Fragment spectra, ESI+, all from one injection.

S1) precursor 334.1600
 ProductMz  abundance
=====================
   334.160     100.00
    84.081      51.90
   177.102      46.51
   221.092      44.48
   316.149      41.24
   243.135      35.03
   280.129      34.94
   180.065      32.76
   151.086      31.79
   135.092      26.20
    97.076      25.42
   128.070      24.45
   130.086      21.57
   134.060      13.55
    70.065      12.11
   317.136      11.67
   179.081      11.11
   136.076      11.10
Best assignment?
C13H24N3O7+; most likely C13H23N3O7 as [M+H]+. No structure assigned. tR 0.3 min.
Candidates for C13H23N3O7 [M+H]+, with the chance of each: 0.24 CC(=O)NC(C(C)N)C1OC(O)(C(=O)O)CC(O)C1NC(C)=O; 0.14 CC(=O)NC(C(C)O)C1OC(O)(C(=O)O)CC(O)C1N=C(C)N; 0.13 5,7-diacetamido-8-amino-4,6-dihydroxy-2-oxononanoic acid, CC(=O)NC(C(C)N)C(O)C(NC(C)=O)C(O)CC(=O)C(=O)O; 0.11 CC(=O)NC1C(O)CC(O)(C(=O)O)OC1C(N=C(C)N)C(C)O; 0.38 not listed
Fragment ions: 70.065 = C4H8N+; 84.081 = C5H10N+; 97.076 = C5H9N2+; 128.070 = C6H10NO2+; 130.086 = C6H12NO2+; 134.060 = C8H8NO+; 135.092 = C8H11N2+ (loss of C5H13NO7); 136.076 = C8H10NO+ (loss of C5H14N2O6); 151.086 = C8H11N2O+ (loss of C5H13NO6); 177.102 = C10H13N2O+ (loss of C3H11NO6); 179.081 = C9H11N2O2+ (loss of C4H13NO5); 180.065 = C9H10NO3+ (loss of C4H14N2O4); 221.092 = C11H13N2O3+ (loss of C2H11NO4); 243.135 = C11H19N2O4+ (loss of C2H5NO3); 280.129 = C13H18N3O4+ (loss of 3 H2O); 316.149 = C13H22N3O6+ (loss of H2O); 334.160 = C13H24N3O7+ precursor

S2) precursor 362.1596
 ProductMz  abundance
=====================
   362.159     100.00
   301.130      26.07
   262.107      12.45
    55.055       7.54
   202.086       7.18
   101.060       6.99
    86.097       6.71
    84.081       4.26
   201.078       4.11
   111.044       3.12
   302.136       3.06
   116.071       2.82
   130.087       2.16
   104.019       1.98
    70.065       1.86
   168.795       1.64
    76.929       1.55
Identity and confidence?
The ion is best explained as C19H24NO6+. tR 0.5 min.
Fragment ions: 55.055 = C4H7+; 70.065 = C4H8N+; 84.081 = C5H10N+; 86.097 = C5H12N+; 101.060 = C5H9O2+; 111.044 = C6H7O2+; 116.071 = C5H10NO2+; 130.087 = C6H12NO2+; 201.078 = C12H11NO2+•; 202.086 = C12H12NO2+ (loss of C7H12O4); 262.107 = C14H16NO4+ (loss of C5H8O2); 301.130 = C17H19NO4+•; 362.159 = C19H24NO6+ precursor

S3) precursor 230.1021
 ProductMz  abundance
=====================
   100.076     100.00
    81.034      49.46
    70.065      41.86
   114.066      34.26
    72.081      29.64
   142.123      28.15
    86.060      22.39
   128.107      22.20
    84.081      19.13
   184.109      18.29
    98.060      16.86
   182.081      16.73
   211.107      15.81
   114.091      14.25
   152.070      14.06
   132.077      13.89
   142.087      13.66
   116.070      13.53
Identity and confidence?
Composition C10H16NO5+; not identified further. tR 0.4 min.
Fragment ions: 70.065 = C4H8N+ (loss of C6H8O5); 72.081 = C4H10N+ (loss of C6H6O5); 81.034 = C5H5O+ (loss of C5H11NO4); 84.081 = C5H10N+ (loss of C5H6O5); 86.060 = C4H8NO+ (loss of C6H8O4); 98.060 = C5H8NO+ (loss of C5H8O4); 100.076 = C5H10NO+ (loss of C5H6O4); 114.091 = C6H12NO+ (loss of C4H4O4); 116.070 = C5H10NO2+ (loss of C5H6O3); 128.107 = C7H14NO+ (loss of C3H2O4); 142.087 = C7H12NO2+ (loss of C3H4O3); 142.123 = C8H16NO+ (loss of C2O4); 152.070 = C8H10NO2+ (loss of C2H6O3); 182.081 = C9H12NO3+ (loss of CH4O2)

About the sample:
Species: Rattus
MS platform: Q Exactive
Preparation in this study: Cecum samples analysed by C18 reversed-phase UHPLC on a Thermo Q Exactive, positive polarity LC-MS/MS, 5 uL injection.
Material: cecum
Method: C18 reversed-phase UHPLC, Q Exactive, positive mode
Study: SEED - Rat Cecum
